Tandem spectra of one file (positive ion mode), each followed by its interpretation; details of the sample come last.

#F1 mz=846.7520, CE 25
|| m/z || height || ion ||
|| 81.0702 || 182 || C6H9+ ||
|| 83.0858 || 135 || C6H11+ ||
|| 85.1016 || 49 || C6H13+ ||
|| 93.0703 || 48 || C7H9+ ||
|| 95.0858 || 219 || C7H11+ ||
|| 97.1012 || 104 || C7H13+ ||
|| 107.0856 || 50 || C8H11+ ||
|| 109.1012 || 139 || C8H13+ ||
|| 111.1170 || 59 || C8H15+ ||
|| 121.1013 || 112 || C9H13+ ||
|| 123.1166 || 86 || C9H15+ ||
|| 135.1168 || 101 || C10H15+ ||
|| 137.1325 || 79 || C10H17+ ||
|| 149.1323 || 56 || C11H17+ ||
|| 237.2208 || 94 || C16H29O+ ||
|| 263.2366 || 57 || C18H31O+ ||
|| 265.2516 || 87 ||  ||
|| 311.2574 || 84 || C19H35O3+ ||
|| 313.2736 || 64 || C19H37O3+ ||
|| 339.2889 || 90 || C21H39O3+ ||
|| 521.4536 || 69 ||  ||
|| 547.4702 || 720 ||  ||
|| 549.4869 || 875 || C35H65O4+ ||
|| 573.4866 || 406 || C37H65O4+ ||
|| 575.5022 || 1000 || C37H67O4+ ||
|| 577.5212 || 80 ||  ||
|| 601.5172 || 258 ||  ||
|| 603.5306 || 107 ||  ||
Annotation: Lipid: TG 50:3 (C53H96O6, [M+NH4]+). Only the total of carbons and double bonds is known. Eluted at 1021 s.

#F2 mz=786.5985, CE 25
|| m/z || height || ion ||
|| 184.0728 || 1000 || C5H15NO4P+ ||
|| 264.2680 || 65 || C18H34N+ ||
|| 786.5989 || 44 || C44H85NO8P+ (precursor) ||
Annotation: Level 3: PC 36:2 | C44H84NO8P | [M+H]+. Only the total of carbons and double bonds is known. Eluted at 1017 s.

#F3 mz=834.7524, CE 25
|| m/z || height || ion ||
|| 81.0703 || 120 || C6H9+ ||
|| 83.0859 || 96 || C6H11+ ||
|| 95.0858 || 151 || C7H11+ ||
|| 97.1014 || 101 || C7H13+ ||
|| 109.1013 || 105 || C8H13+ ||
|| 111.1168 || 56 || C8H15+ ||
|| 121.1011 || 78 || C9H13+ ||
|| 123.1167 || 74 || C9H15+ ||
|| 135.1167 || 57 || C10H15+ ||
|| 149.1322 || 42 || C11H17+ ||
|| 237.2206 || 63 || C16H29O+ ||
|| 265.2524 || 84 || C18H33O+ ||
|| 535.4709 || 1000 || C34H63O4+ ||
|| 547.4714 || 194 || C35H63O4+ ||
|| 563.5021 || 736 || C36H67O4+ ||
|| 575.5024 || 446 || C37H67O4+ ||
|| 591.5330 || 40 || C38H71O4+ ||
|| 603.5332 || 232 || C39H71O4+ ||
Annotation: Lipid: TG 49:2 (C52H96O6, [M+NH4]+). Sum composition; the individual chains are not resolved. Eluted at 1020 s.

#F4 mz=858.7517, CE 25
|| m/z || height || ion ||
|| 81.0702 || 329 || C6H9+ ||
|| 83.0859 || 197 || C6H11+ ||
|| 93.0702 || 130 || C7H9+ ||
|| 95.0857 || 428 || C7H11+ ||
|| 97.1014 || 183 || C7H13+ ||
|| 107.0858 || 152 || C8H11+ ||
|| 109.1013 || 270 || C8H13+ ||
|| 121.1011 || 287 || C9H13+ ||
|| 123.1167 || 173 || C9H15+ ||
|| 135.1165 || 228 || C10H15+ ||
|| 184.0731 || 289 || C9H12O4+• ||
|| 265.2528 || 156 || C18H33O+ ||
|| 275.2360 || 155 ||  ||
|| 311.2570 || 173 ||  ||
|| 313.2730 || 202 || C19H37O3+ ||
|| 339.2892 || 194 || C21H39O3+ ||
|| 535.4717 || 302 || C34H63O4+ ||
|| 537.4858 || 278 ||  ||
|| 549.4871 || 1000 || C35H65O4+ ||
|| 559.4721 || 443 || C36H63O4+ ||
|| 561.4895 || 172 || C36H65O4+ ||
|| 563.5016 || 285 ||  ||
|| 573.4857 || 243 ||  ||
|| 585.4878 || 256 || C38H65O4+ ||
|| 587.5025 || 253 || C38H67O4+ ||
|| 589.5179 || 419 || C38H69O4+ ||
|| 603.5329 || 875 || C39H71O4+ ||
|| 613.5181 || 141 || C40H69O4+ ||
Annotation: Ion C54H100NO6+, likely [M+NH4]+ of C54H96O6; structure open. Likely class: Glycerolipids. Eluted at 1020 s.

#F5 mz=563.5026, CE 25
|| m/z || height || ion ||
|| 79.0545 || 12 || C6H7+ ||
|| 81.0703 || 169 || C6H9+ ||
|| 83.0859 || 147 || C6H11+ ||
|| 85.0651 || 11 || C5H9O+ ||
|| 85.1015 || 80 || C6H13+ ||
|| 93.0701 || 21 || C7H9+ ||
|| 95.0858 || 234 || C7H11+ ||
|| 97.1014 || 136 || C7H13+ ||
|| 107.0856 || 19 || C8H11+ ||
|| 109.1013 || 145 || C8H13+ ||
|| 111.1169 || 73 || C8H15+ ||
|| 121.1012 || 67 || C9H13+ ||
|| 123.1168 || 91 || C9H15+ ||
|| 125.1322 || 22 || C9H17+ ||
|| 135.1165 || 66 || C10H15+ ||
|| 137.1322 || 52 || C10H17+ ||
|| 149.1322 || 27 || C11H17+ ||
|| 151.1478 || 32 || C11H19+ ||
|| 163.1479 || 15 || C12H19+ ||
|| 165.1634 || 16 || C12H21+ ||
|| 207.2103 || 14 || C15H27+ ||
|| 225.2208 || 21 || C15H29O+ ||
|| 237.2209 || 23 || C16H29O+ ||
|| 239.2369 || 11 || C16H31O+ ||
|| 247.2410 || 20 ||  ||
|| 251.2363 || 11 || C17H31O+ ||
|| 265.2521 || 49 || C18H33O+ ||
|| 563.5014 || 1000 || C36H67O4+ (precursor) ||
Annotation: Composition C36H67O4+; not identified further. Likely class: Glycerolipids. Eluted at 1020 s.

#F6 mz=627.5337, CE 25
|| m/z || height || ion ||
|| 79.0546 || 65 || C6H7+ ||
|| 81.0703 || 193 || C6H9+ ||
|| 83.0859 || 109 || C6H11+ ||
|| 85.1016 || 37 || C6H13+ ||
|| 91.0545 || 47 || C7H7+ ||
|| 93.0702 || 117 || C7H9+ ||
|| 95.0858 || 240 || C7H11+ ||
|| 97.1014 || 86 || C7H13+ ||
|| 105.0700 || 49 || C8H9+ ||
|| 107.0856 || 94 || C8H11+ ||
|| 109.1013 || 139 || C8H13+ ||
|| 111.1170 || 35 || C8H15+ ||
|| 119.0855 || 50 || C9H11+ ||
|| 121.1011 || 131 || C9H13+ ||
|| 123.1169 || 61 || C9H15+ ||
|| 131.0854 || 37 || C10H11+ ||
|| 133.1010 || 52 || C10H13+ ||
|| 135.1167 || 103 || C10H15+ ||
|| 145.1012 || 30 || C11H13+ ||
|| 149.1322 || 54 || C11H17+ ||
|| 163.1477 || 74 || C12H19+ ||
|| 265.2516 || 58 ||  ||
|| 271.2404 || 29 ||  ||
|| 289.2519 || 49 || C20H33O+ ||
|| 339.2886 || 61 || C21H39O3+ ||
|| 341.3044 || 118 || C21H41O3+ ||
|| 345.2784 || 34 || C23H37O2+ ||
|| 627.5330 || 1000 || C41H71O4+ (precursor) ||
Annotation: Ion C41H71O4+, likely [M+H-H2O]+ of C41H72O5; structure open. Likely class: Glycerolipids. Eluted at 1022 s.

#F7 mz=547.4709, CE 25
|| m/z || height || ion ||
|| 79.0546 || 26 || C6H7+ ||
|| 81.0702 || 179 || C6H9+ ||
|| 83.0859 || 150 || C6H11+ ||
|| 85.1017 || 27 || C6H13+ ||
|| 93.0701 || 49 || C7H9+ ||
|| 95.0857 || 200 || C7H11+ ||
|| 97.1014 || 111 || C7H13+ ||
|| 99.0806 || 16 || C6H11O+ ||
|| 107.0856 || 44 || C8H11+ ||
|| 109.1012 || 124 || C8H13+ ||
|| 111.0805 || 22 || C7H11O+ ||
|| 111.1169 || 55 || C8H15+ ||
|| 121.1011 || 161 || C9H13+ ||
|| 123.1167 || 88 || C9H15+ ||
|| 135.1166 || 147 || C10H15+ ||
|| 137.1321 || 55 || C10H17+ ||
|| 139.1116 || 16 || C9H15O+ ||
|| 149.1321 || 56 || C11H17+ ||
|| 151.1480 || 15 || C11H19+ ||
|| 163.1476 || 24 || C12H19+ ||
|| 191.1794 || 17 || C14H23+ ||
|| 209.1893 || 25 || C14H25O+ ||
|| 211.2055 || 23 || C14H27O+ ||
|| 219.2104 || 54 || C16H27+ ||
|| 237.2206 || 100 || C16H29O+ ||
|| 265.2521 || 23 || C18H33O+ ||
|| 311.2571 || 26 ||  ||
|| 547.4708 || 1000 || C35H63O4+ (precursor) ||
Annotation: Composition C35H63O4+; not identified further. Likely class: Glycerolipids. Eluted at 1018 s.

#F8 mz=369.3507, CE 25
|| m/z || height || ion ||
|| 81.0702 || 46 || C6H9+ ||
|| 83.0859 || 35 || C6H11+ ||
|| 95.0858 || 72 || C7H11+ ||
|| 97.1014 || 37 || C7H13+ ||
|| 107.0857 || 27 || C8H11+ ||
|| 109.1012 || 74 || C8H13+ ||
|| 111.1168 || 28 || C8H15+ ||
|| 121.1011 || 36 || C9H13+ ||
|| 123.1167 || 38 || C9H15+ ||
|| 133.1012 || 31 || C10H13+ ||
|| 135.1166 || 105 || C10H15+ ||
|| 147.1165 || 166 || C11H15+ ||
|| 149.1322 || 59 || C11H17+ ||
|| 161.1322 || 147 || C12H17+ ||
|| 163.1479 || 26 || C12H19+ ||
|| 175.1478 || 70 || C13H19+ ||
|| 189.1635 || 47 || C14H21+ ||
|| 201.1633 || 30 || C15H21+ ||
|| 203.1790 || 38 || C15H23+ ||
|| 215.1788 || 60 || C16H23+ ||
|| 229.1945 || 31 || C17H25+ ||
|| 233.2259 || 33 || C17H29+ ||
|| 243.2103 || 58 || C18H27+ ||
|| 257.2256 || 37 || C19H29+ ||
|| 259.2415 || 43 || C19H31+ ||
|| 273.2572 || 31 || C20H33+ ||
|| 287.2727 || 35 || C21H35+ ||
|| 369.3506 || 1000 || C27H45+ (precursor) ||
Annotation: Composition C27H45+; not identified further. Likely class: Steroids and steroid derivatives. Eluted at 1020 s.

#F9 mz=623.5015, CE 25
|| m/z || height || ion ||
|| 79.0546 || 82 || C6H7+ ||
|| 81.0703 || 154 || C6H9+ ||
|| 83.0859 || 86 || C6H11+ ||
|| 85.1015 || 95 || C6H13+ ||
|| 91.0545 || 122 || C7H7+ ||
|| 93.0701 || 107 || C7H9+ ||
|| 95.0857 || 200 || C7H11+ ||
|| 97.1013 || 53 || C7H13+ ||
|| 105.0700 || 77 || C8H9+ ||
|| 107.0856 || 59 || C8H11+ ||
|| 109.1013 || 117 || C8H13+ ||
|| 117.0698 || 68 || C9H9+ ||
|| 119.0855 || 89 || C9H11+ ||
|| 121.1010 || 57 || C9H13+ ||
|| 123.1168 || 58 || C9H15+ ||
|| 129.0697 || 37 || C10H9+ ||
|| 131.0853 || 95 || C10H11+ ||
|| 133.1010 || 57 || C10H13+ ||
|| 143.0854 || 39 || C11H11+ ||
|| 145.1009 || 67 || C11H13+ ||
|| 147.1164 || 34 || C11H15+ ||
|| 159.1164 || 51 || C12H15+ ||
|| 173.1319 || 36 || C13H17+ ||
|| 201.1631 || 34 || C15H21+ ||
|| 239.2363 || 74 || C16H31O+ ||
|| 293.2263 || 44 || C22H29+ ||
|| 313.2729 || 141 || C19H37O3+ ||
|| 623.5015 || 1000 || C41H67O4+ (precursor) ||
Annotation: Ion C41H67O4+, likely [M+H-H2O]+ of C41H68O5; structure open. Likely class: Glycerolipids. Eluted at 1023 s.

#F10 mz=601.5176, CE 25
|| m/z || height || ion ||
|| 79.0546 || 27 || C6H7+ ||
|| 81.0702 || 196 || C6H9+ ||
|| 83.0859 || 106 || C6H11+ ||
|| 93.0701 || 52 || C7H9+ ||
|| 95.0857 || 237 || C7H11+ ||
|| 97.1013 || 88 || C7H13+ ||
|| 107.0857 || 48 || C8H11+ ||
|| 109.1012 || 138 || C8H13+ ||
|| 111.1168 || 37 || C8H15+ ||
|| 113.0960 || 15 || C7H13O+ ||
|| 119.0855 || 17 || C9H11+ ||
|| 121.1011 || 93 || C9H13+ ||
|| 123.1168 || 70 || C9H15+ ||
|| 133.1010 || 28 || C10H13+ ||
|| 135.1166 || 81 || C10H15+ ||
|| 137.1323 || 37 || C10H17+ ||
|| 147.1166 || 26 || C11H15+ ||
|| 149.1322 || 55 || C11H17+ ||
|| 151.1478 || 24 || C11H19+ ||
|| 161.1319 || 25 || C12H17+ ||
|| 163.1478 || 35 || C12H19+ ||
|| 175.1480 || 21 || C13H19+ ||
|| 245.2254 || 21 ||  ||
|| 247.2412 || 31 || C18H31+ ||
|| 263.2367 || 60 || C18H31O+ ||
|| 265.2520 || 78 || C18H33O+ ||
|| 339.2894 || 19 || C21H39O3+ ||
|| 601.5174 || 1000 || C39H69O4+ (precursor) ||
Annotation: Composition C39H69O4+; not identified further. Likely class: Glycerolipids. Eluted at 1018 s.

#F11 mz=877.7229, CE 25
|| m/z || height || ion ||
|| 75.1002 || 10 ||  ||
|| 81.0702 || 13 || C6H9+ ||
|| 83.0858 || 7 || C6H11+ ||
|| 95.0859 || 13 || C7H11+ ||
|| 97.1011 || 7 || C7H13+ ||
|| 109.1012 || 9 || C8H13+ ||
|| 121.1012 || 6 || C9H13+ ||
|| 123.1166 || 6 || C9H15+ ||
|| 135.1168 || 8 || C10H15+ ||
|| 274.9688 || 12 ||  ||
|| 573.4868 || 32 ||  ||
|| 575.5023 || 29 ||  ||
|| 577.5176 || 5 ||  ||
|| 578.5181 || 11 ||  ||
|| 595.4687 || 64 || C37H64NaO4+ ||
|| 597.4843 || 47 || C37H66NaO4+ ||
|| 601.5182 || 29 ||  ||
|| 603.5300 || 13 ||  ||
|| 604.5374 || 6 ||  ||
|| 623.4995 || 56 || C39H68NaO4+ ||
|| 877.7224 || 1000 || C55H98NaO6+ (precursor) ||
Annotation: Ion C55H98NaO6+, likely [M+Na]+ of C55H98O6; structure open. Likely class: Glycerolipids. Eluted at 1017 s.

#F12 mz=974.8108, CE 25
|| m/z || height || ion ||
|| 79.0547 || 243 || C6H7+ ||
|| 81.0703 || 659 || C6H9+ ||
|| 83.0859 || 268 || C6H11+ ||
|| 91.0544 || 210 || C7H7+ ||
|| 93.0701 || 354 || C7H9+ ||
|| 95.0858 || 733 || C7H11+ ||
|| 97.1017 || 211 || C7H13+ ||
|| 105.0698 || 175 || C8H9+ ||
|| 107.0858 || 299 || C8H11+ ||
|| 109.1012 || 324 || C8H13+ ||
|| 117.0697 || 172 || C9H9+ ||
|| 119.0854 || 245 || C9H11+ ||
|| 121.1012 || 487 || C9H13+ ||
|| 123.1169 || 238 || C9H15+ ||
|| 131.0852 || 271 || C10H11+ ||
|| 133.1011 || 268 || C10H13+ ||
|| 135.1167 || 353 || C10H15+ ||
|| 145.1006 || 260 || C11H13+ ||
|| 149.1326 || 179 || C11H17+ ||
|| 159.1172 || 171 || C12H15+ ||
|| 173.1328 || 171 || C13H17+ ||
|| 175.1480 || 153 || C13H19+ ||
|| 339.2922 || 288 || C24H37N+• ||
|| 601.5185 || 1000 || C39H69O4+ ||
|| 627.5332 || 231 || C41H71O4+ ||
|| 651.5289 || 262 ||  ||
|| 675.5327 || 454 ||  ||
|| 677.5487 || 365 || C45H73O4+ ||
Annotation: Composition C63H108NO6+; not identified further. Likely class: Glycerolipids. Eluted at 1017 s.

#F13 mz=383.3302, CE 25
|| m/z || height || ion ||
|| 81.0703 || 44 || C6H9+ ||
|| 83.0857 || 15 || C6H11+ ||
|| 85.1012 || 13 || C6H13+ ||
|| 95.0857 || 33 || C7H11+ ||
|| 97.1012 || 12 || C7H13+ ||
|| 109.1012 || 21 || C8H13+ ||
|| 121.0645 || 6 || C8H9O+ ||
|| 121.1006 || 7 || C9H13+ ||
|| 123.1166 || 8 || C9H15+ ||
|| 127.1115 || 8 || C8H15O+ ||
|| 135.1166 || 8 || C10H15+ ||
|| 137.1320 || 7 || C10H17+ ||
|| 155.1420 || 8 ||  ||
|| 163.1473 || 9 || C12H19+ ||
|| 175.1110 || 11 || C12H15O+ ||
|| 183.1734 || 6 || C12H23O+ ||
|| 247.2427 || 18 || C18H31+ ||
|| 327.0766 || 21 ||  ||
|| 365.3206 || 15 || C27H41+ ||
|| 383.3294 || 1000 || C27H43O+ (precursor) ||
Annotation: Composition C27H43O+; not identified further. Likely class: Steroids and steroid derivatives. Eluted at 1019 s.

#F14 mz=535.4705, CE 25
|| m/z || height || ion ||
|| 81.0703 || 162 || C6H9+ ||
|| 83.0859 || 125 || C6H11+ ||
|| 85.0651 || 10 || C5H9O+ ||
|| 85.1015 || 45 || C6H13+ ||
|| 93.0701 || 18 || C7H9+ ||
|| 95.0858 || 216 || C7H11+ ||
|| 97.1014 || 121 || C7H13+ ||
|| 107.0856 || 17 || C8H11+ ||
|| 109.1013 || 156 || C8H13+ ||
|| 111.0806 || 10 || C7H11O+ ||
|| 111.1169 || 53 || C8H15+ ||
|| 121.1012 || 66 || C9H13+ ||
|| 123.1168 || 108 || C9H15+ ||
|| 125.1325 || 16 || C9H17+ ||
|| 135.1166 || 59 || C10H15+ ||
|| 137.1322 || 44 || C10H17+ ||
|| 149.1322 || 27 || C11H17+ ||
|| 151.1477 || 17 || C11H19+ ||
|| 163.1478 || 11 || C12H19+ ||
|| 179.1789 || 28 || C13H23+ ||
|| 197.1896 || 15 || C13H25O+ ||
|| 207.2103 || 17 || C15H27+ ||
|| 219.2110 || 18 || C16H27+ ||
|| 237.2204 || 39 || C16H29O+ ||
|| 247.2424 || 11 || C18H31+ ||
|| 265.2522 || 32 || C18H33O+ ||
|| 299.2550 || 10 ||  ||
|| 535.4705 || 1000 || C34H63O4+ (precursor) ||
Annotation: Composition C34H63O4+; not identified further. Likely class: Glycerolipids. Eluted at 1021 s.

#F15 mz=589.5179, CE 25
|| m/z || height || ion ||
|| 79.0546 || 17 || C6H7+ ||
|| 81.0703 || 140 || C6H9+ ||
|| 83.0859 || 133 || C6H11+ ||
|| 85.0649 || 11 || C5H9O+ ||
|| 85.1017 || 20 || C6H13+ ||
|| 93.0702 || 34 || C7H9+ ||
|| 95.0858 || 195 || C7H11+ ||
|| 97.1014 || 123 || C7H13+ ||
|| 107.0856 || 34 || C8H11+ ||
|| 109.1013 || 111 || C8H13+ ||
|| 111.0803 || 11 || C7H11O+ ||
|| 111.1170 || 57 || C8H15+ ||
|| 113.0964 || 12 || C7H13O+ ||
|| 121.1012 || 110 || C9H13+ ||
|| 123.1167 || 49 || C9H15+ ||
|| 135.1167 || 117 || C10H15+ ||
|| 137.1322 || 31 || C10H17+ ||
|| 149.1323 || 59 || C11H17+ ||
|| 151.1481 || 27 || C11H19+ ||
|| 153.1270 || 17 || C10H17O+ ||
|| 163.1478 || 25 || C12H19+ ||
|| 165.1639 || 15 || C12H21+ ||
|| 233.2259 || 25 || C17H29+ ||
|| 247.2414 || 22 || C18H31+ ||
|| 251.2362 || 69 || C17H31O+ ||
|| 265.2522 || 63 || C18H33O+ ||
|| 279.2673 || 13 ||  ||
|| 589.5176 || 1000 || C38H69O4+ (precursor) ||
Annotation: Composition C38H69O4+; not identified further. Likely class: Glycerolipids. Eluted at 1023 s.

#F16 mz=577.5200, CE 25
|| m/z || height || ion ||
|| 79.0544 || 8 || C6H7+ ||
|| 81.0703 || 130 || C6H9+ ||
|| 83.0859 || 127 || C6H11+ ||
|| 85.0650 || 8 || C5H9O+ ||
|| 85.1015 || 78 || C6H13+ ||
|| 93.0700 || 12 || C7H9+ ||
|| 95.0857 || 201 || C7H11+ ||
|| 97.1014 || 88 || C7H13+ ||
|| 99.0806 || 8 || C6H11O+ ||
|| 99.1168 || 10 || C7H15+ ||
|| 107.0858 || 14 || C8H11+ ||
|| 109.1012 || 122 || C8H13+ ||
|| 111.1169 || 37 || C8H15+ ||
|| 113.0958 || 9 || C7H13O+ ||
|| 121.1011 || 46 || C9H13+ ||
|| 123.1168 || 59 || C9H15+ ||
|| 125.1326 || 15 || C9H17+ ||
|| 135.1165 || 52 || C10H15+ ||
|| 137.1323 || 24 || C10H17+ ||
|| 149.1321 || 27 || C11H17+ ||
|| 151.1480 || 23 || C11H19+ ||
|| 163.1479 || 14 || C12H19+ ||
|| 165.1635 || 15 || C12H21+ ||
|| 221.2253 || 9 ||  ||
|| 239.2365 || 76 || C16H31O+ ||
|| 247.2414 || 29 || C18H31+ ||
|| 265.2519 || 83 || C18H33O+ ||
|| 577.5172 || 1000 || C37H69O4+ (precursor) ||
Annotation: Composition C37H69O4+; not identified further. Likely class: Glycerolipids. Eluted at 1024 s.

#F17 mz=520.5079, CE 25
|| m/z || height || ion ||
|| 252.2680 || 97 || C17H34N+ ||
|| 264.2679 || 1000 || C18H34N+ ||
|| 282.2785 || 149 || C18H36NO+ ||
|| 502.4972 || 100 || C34H64NO+ ||
|| 520.5104 || 159 || C34H66NO2+ (precursor) ||
Annotation: ceramide; Cer 18:1;O2/16:0; C34H67NO3; [M+H-H2O]+. Double-bond positions are not determined. Eluted at 1021 s.

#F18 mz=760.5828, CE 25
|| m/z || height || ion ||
|| 184.0729 || 1000 || C5H15NO4P+ ||
|| 760.5823 || 65 || C42H83NO8P+ (precursor) ||
Annotation: Ion C42H83NO8P+, likely [M+H]+ of C42H82NO8P; structure open. Likely class: Glycerophospholipids. Eluted at 1022 s.

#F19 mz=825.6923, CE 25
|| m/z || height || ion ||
|| 81.0700 || 9 || C6H9+ ||
|| 83.0857 || 7 || C6H11+ ||
|| 95.0860 || 12 || C7H11+ ||
|| 109.1010 || 5 || C8H13+ ||
|| 121.1008 || 5 || C9H13+ ||
|| 123.1166 || 6 || C9H15+ ||
|| 521.4539 || 19 || C31H62NaO4+ ||
|| 523.4702 || 9 || C31H64NaO4+ ||
|| 543.4371 || 26 || C33H60NaO4+ ||
|| 545.4532 || 15 || C33H62NaO4+ ||
|| 547.4696 || 20 || C33H64NaO4+ ||
|| 549.4875 || 33 || C35H65O4+ ||
|| 569.4528 || 38 || C35H62NaO4+ ||
|| 571.4683 || 54 || C35H64NaO4+ ||
|| 575.5034 || 19 || C37H67O4+ ||
|| 597.4838 || 31 || C37H66NaO4+ ||
|| 599.5007 || 5 || C37H68NaO4+ ||
|| 825.6921 || 1000 || C51H94NaO6+ (precursor) ||
Annotation: Ion C51H94NaO6+, likely [M+Na]+ of C51H94O6; structure open. Likely class: Glycerolipids. Eluted at 1020 s.

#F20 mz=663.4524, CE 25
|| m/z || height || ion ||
|| 439.2025 || 193 || C26H32O4P+ ||
|| 495.2647 || 1000 || C30H40O4P+ ||
|| 551.3272 || 750 || C34H48O4P+ ||
|| 607.3897 || 467 || C38H56O4P+ ||
|| 663.4497 || 122 || C42H64O4P+ (precursor) ||
Annotation: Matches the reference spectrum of Tris(2,4-di-tert-butylphenyl)phosphate. Formula C42H63O4P, ion [M+H]+, structure CC(C)(C)c1ccc(OP(=O)(Oc2ccc(C(C)(C)C)cc2C(C)(C)C)Oc2ccc(C(C)(C)C)cc2C(C)(C)C)c(C(C)(C)C)c1. (Organic phosphoric acids and derivatives). Eluted at 1023 s.

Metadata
Source: Homo sapiens
Instrument: ABI Sciex 6600 TripleTOF
Genotype: circLARP2 knockout
Strain: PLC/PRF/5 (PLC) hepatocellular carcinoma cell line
Material: Cultured cells
Sample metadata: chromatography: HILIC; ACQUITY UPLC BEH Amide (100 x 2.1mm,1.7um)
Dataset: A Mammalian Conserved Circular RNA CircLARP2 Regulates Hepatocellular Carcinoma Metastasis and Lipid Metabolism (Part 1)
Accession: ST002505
